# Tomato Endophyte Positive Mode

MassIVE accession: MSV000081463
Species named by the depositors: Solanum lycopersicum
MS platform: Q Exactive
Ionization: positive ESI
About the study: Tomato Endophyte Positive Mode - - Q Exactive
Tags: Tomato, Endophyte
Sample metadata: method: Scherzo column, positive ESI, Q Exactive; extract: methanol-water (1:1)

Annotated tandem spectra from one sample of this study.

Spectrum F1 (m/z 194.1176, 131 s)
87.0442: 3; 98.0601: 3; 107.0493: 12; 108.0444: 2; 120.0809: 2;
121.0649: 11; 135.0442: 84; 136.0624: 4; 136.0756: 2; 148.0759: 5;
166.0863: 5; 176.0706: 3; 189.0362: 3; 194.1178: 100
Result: Composition C11H16NO2+; not identified further.

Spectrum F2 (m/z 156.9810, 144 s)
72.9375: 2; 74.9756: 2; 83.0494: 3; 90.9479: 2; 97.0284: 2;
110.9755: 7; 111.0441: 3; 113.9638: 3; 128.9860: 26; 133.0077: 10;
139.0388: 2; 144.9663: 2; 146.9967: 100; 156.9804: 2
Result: Not annotated.

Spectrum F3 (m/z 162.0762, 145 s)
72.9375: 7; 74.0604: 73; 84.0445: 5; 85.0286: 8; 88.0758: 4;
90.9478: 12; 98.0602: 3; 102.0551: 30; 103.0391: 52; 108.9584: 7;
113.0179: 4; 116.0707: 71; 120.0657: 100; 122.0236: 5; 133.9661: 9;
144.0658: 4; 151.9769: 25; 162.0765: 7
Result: Ion C6H12NO4+, likely [M+H]+ of C6H11NO4; structure open.

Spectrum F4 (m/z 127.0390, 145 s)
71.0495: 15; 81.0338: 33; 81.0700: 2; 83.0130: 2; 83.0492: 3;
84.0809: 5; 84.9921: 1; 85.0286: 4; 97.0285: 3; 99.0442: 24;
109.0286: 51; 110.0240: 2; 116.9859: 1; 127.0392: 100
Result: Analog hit: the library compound | Cc1cc(O)c(C)o1 | [M+H]+ | delta +13.9793 | +O -H2. 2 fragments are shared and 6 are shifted. Likely C6H6O3, observed as [M+H]+. The link is tentative.

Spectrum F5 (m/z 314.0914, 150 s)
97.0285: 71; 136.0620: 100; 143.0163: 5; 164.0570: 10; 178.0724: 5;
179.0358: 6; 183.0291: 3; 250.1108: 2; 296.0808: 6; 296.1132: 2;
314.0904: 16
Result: [M+H]+ of C11H15N5O4S. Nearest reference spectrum 5'-Deoxy-5'-(methylsulfinyl)adenosine, CS(=O)CC1OC(n2cnc3c(N)ncnc32)C(O)C1O; the fit is partial, so an isomer is as likely.

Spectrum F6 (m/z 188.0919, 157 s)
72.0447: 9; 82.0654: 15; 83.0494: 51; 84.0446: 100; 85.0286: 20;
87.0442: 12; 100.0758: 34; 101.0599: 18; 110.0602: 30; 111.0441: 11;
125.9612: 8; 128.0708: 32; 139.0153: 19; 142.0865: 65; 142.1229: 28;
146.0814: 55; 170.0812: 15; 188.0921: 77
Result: Composition C8H14NO4+; not identified further.

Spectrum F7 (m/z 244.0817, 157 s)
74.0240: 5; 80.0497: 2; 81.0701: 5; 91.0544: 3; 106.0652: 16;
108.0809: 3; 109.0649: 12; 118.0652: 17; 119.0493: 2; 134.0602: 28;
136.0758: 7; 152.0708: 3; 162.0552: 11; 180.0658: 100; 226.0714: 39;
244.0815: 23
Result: Ion C10H14NO6+, likely [M+H]+ of C10H13NO6; structure open. Class: Carboxylic acids and derivatives.

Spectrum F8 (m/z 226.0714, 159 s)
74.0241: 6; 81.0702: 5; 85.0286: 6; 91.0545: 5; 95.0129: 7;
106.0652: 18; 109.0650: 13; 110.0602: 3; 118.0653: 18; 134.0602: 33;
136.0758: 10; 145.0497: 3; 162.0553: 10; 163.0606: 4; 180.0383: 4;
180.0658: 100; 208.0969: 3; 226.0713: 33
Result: Composition C10H12NO5+; not identified further. Possibly an in-source product of F7.

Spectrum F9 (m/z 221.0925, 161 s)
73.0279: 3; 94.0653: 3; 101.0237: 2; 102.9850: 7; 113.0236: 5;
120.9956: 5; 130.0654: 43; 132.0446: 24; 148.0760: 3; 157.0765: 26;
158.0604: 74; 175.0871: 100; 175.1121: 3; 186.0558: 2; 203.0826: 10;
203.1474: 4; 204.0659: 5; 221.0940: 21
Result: Ion C11H13N2O3+, likely [M+H]+ of C11H12N2O3; structure open. Class: Indoles and derivatives.
Chance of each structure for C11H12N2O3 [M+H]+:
  Oxindolylalanine, NC(CC1C(=O)Nc2ccccc21)C(=O)O: 37%
  O=C(O)C1CC2c3ccccc3NOC2N1: 4%
  2-(3-amino-2-oxo-3,4-dihydro-1H-quinolin-4-yl)acetic acid, NC1C(=O)Nc2ccccc2C1CC(=O)O: 4%
  O=C(O)C1CC2(O)c3ccccc3NC2N1: 3%
  other: 52%

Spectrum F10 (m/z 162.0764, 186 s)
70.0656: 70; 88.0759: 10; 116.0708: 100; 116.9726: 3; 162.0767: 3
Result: Ion C6H12NO4+, likely [M+H]+ of C6H11NO4; structure open. Class: Carboxylic acids and derivatives.

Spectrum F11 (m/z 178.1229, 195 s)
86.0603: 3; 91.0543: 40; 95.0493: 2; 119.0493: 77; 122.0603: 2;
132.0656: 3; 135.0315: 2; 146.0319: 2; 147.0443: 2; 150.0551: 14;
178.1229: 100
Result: Composition C11H16NO+; not identified further.

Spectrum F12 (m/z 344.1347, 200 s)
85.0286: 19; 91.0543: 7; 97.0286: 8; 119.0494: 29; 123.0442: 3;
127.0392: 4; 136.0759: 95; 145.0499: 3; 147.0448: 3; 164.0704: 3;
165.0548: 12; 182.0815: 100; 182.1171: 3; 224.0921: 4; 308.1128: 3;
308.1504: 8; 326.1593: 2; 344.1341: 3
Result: Composition C15H22NO8+; not identified further.

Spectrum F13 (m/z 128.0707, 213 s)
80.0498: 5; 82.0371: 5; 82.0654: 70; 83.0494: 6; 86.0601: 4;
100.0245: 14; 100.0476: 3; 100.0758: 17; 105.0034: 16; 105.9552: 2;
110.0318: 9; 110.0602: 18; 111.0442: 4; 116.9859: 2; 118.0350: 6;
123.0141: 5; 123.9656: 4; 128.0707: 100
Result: Composition C6H10NO2+; not identified further.

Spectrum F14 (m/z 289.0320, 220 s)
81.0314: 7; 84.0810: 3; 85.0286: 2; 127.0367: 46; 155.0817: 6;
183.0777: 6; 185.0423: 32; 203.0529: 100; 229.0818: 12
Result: No confident match or formula.

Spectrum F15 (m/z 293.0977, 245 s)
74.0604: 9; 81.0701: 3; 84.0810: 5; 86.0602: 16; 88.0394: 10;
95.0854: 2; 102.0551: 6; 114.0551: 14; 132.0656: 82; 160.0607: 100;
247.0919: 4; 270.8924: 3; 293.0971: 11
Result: EDTA, C10H16N2O8, [M+H]+, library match (level 2). SMILES N(CCN(CC(=O)O)CC(=O)O)(CC(=O)O)CC(=O)O

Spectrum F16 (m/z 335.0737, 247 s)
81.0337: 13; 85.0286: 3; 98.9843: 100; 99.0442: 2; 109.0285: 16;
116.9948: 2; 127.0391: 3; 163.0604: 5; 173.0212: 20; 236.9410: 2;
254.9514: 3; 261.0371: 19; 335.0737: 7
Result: Ion C9H20O11P+, likely [M+H]+ of C9H19O11P; structure open. Class: Glycerophospholipids.
Chance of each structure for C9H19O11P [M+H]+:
  Glycerylphosphoinositol, O=P(O)(OCC(O)CO)OC1C(O)C(O)C(O)C(O)C1O: 39%
  O=P(O)(OCC(O)CO)OC1OC(CO)C(O)C(O)C1O: 4%
  O=P(O)(OC(CO)CO)OC1C(O)C(O)C(O)C(O)C1O (in silico): 3%
  other: 54%

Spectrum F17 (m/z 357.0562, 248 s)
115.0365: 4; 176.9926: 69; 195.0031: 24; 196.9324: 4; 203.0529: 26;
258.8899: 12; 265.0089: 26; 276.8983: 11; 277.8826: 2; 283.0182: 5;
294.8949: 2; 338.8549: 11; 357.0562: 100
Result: Ion C9H19NaO11P+, likely [M+Na]+ of C9H19O11P; structure open.
Chance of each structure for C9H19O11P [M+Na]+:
  Glycerylphosphoinositol, O=P(O)(OCC(O)CO)OC1C(O)C(O)C(O)C(O)C1O: 40%
  O=P(O)(OC(CO)CO)OC1C(O)C(O)C(O)C(O)C1O (in silico): 5%
  O=P(O)(OCC(O)CO)OC1OC(CO)C(O)C(O)C1O: 4%
  other: 51%

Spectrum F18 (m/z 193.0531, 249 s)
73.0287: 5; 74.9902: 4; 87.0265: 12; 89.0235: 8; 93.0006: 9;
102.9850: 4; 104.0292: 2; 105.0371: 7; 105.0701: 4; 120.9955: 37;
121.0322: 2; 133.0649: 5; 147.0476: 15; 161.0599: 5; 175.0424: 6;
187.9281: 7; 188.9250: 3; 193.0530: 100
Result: Composition C7H13O4S+; not identified further. Another ion of the same compound would help confirm this.

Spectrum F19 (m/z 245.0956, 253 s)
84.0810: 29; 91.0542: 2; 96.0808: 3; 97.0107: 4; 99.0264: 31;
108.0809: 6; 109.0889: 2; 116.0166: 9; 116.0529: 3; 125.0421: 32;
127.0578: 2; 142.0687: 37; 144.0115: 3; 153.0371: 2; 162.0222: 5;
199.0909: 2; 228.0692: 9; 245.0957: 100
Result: Composition C10H17N2O3S+; not identified further. Class: Carboxylic acids and derivatives.

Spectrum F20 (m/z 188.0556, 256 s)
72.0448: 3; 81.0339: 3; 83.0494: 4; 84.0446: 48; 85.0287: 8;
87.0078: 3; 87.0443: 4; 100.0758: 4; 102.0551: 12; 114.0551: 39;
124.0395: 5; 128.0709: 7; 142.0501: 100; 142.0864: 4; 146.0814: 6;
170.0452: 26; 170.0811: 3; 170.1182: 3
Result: Composition C7H10NO5+; not identified further. Class: Carboxylic acids and derivatives.
Chance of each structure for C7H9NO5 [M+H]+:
  Macpca, O=C(O)CC(=O)NC1(C(=O)O)CC1: 22%
  other: 78%

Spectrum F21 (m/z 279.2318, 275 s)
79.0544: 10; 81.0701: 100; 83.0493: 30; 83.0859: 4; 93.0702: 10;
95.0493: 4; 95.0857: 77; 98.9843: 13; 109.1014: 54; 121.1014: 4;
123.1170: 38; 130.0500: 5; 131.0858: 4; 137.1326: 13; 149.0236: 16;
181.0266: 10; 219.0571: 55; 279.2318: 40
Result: Composition C18H31O2+; not identified further.

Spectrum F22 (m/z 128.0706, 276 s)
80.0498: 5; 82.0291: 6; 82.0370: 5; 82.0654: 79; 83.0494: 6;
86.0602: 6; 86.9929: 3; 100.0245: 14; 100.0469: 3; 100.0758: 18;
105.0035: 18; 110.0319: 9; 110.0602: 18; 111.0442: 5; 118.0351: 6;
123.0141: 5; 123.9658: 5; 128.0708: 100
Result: Composition C6H10NO2+; not identified further.

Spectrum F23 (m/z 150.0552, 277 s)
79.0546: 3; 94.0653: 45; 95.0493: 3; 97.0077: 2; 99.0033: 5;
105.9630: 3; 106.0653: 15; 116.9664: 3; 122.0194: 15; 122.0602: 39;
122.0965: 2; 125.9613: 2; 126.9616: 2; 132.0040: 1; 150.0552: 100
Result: Composition C8H8NO2+; not identified further.
Chance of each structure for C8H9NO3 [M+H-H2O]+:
  Pyridoxal, Cc1ncc(CO)c(C=O)c1O: 30%
  other: 70%

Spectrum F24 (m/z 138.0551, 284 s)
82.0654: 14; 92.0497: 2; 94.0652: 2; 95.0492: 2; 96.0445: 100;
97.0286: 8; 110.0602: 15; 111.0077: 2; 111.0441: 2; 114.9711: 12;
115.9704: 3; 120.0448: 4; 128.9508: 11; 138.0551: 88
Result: Composition C7H8NO2+; not identified further. May be an in-source fragment.

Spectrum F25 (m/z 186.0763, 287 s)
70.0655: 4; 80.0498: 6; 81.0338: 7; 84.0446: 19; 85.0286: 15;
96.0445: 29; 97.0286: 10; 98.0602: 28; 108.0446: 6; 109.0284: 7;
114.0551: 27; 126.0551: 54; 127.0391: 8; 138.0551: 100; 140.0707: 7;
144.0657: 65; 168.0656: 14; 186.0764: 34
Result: Composition C8H12NO4+; not identified further. Class: Organooxygen compounds.
Chance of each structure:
  N-acetylglucosamine, CC(=O)NC1C(O)OC(CO)C(O)C1O as [M+H-2H2O]+: 30%
  N-Acetyl-D-Mannosamine, CC(=O)NC(C=O)C(O)C(O)C(O)CO as [M+H-2H2O]+: 13%
  CC(=O)NC1C2OCC(O2)C(O)C1O as [M+H-H2O]+: 9%
  2-Acetamidoglucal, CC(=O)NC1=COC(CO)C(O)C1O as [M+H-H2O]+: 8%
  CC(=O)NC1=CC(O)C(CO)OC1O as [M+H-H2O]+: 6%
  other: 34%

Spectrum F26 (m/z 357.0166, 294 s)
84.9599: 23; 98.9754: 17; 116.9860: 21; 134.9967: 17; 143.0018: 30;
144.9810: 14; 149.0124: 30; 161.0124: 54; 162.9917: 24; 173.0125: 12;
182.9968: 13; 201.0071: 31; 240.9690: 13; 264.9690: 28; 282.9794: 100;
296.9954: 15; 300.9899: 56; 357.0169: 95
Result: Not annotated.

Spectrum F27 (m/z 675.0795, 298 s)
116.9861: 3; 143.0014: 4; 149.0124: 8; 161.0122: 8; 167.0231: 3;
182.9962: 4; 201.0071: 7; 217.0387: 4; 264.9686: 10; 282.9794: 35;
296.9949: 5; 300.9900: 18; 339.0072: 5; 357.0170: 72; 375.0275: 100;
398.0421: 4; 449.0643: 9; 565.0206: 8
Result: Unassigned.

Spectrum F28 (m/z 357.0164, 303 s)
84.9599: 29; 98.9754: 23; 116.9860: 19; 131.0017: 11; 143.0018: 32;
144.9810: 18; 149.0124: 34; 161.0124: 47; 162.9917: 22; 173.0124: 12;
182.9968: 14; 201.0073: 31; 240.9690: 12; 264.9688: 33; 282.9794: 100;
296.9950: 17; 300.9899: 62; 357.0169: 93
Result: Unassigned.

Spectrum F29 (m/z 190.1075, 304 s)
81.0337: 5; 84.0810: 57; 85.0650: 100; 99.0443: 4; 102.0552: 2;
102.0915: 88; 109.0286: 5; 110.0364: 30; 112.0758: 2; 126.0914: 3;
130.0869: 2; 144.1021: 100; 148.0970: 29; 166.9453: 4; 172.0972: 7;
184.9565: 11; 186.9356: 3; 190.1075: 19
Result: Composition C8H16NO4+; not identified further.
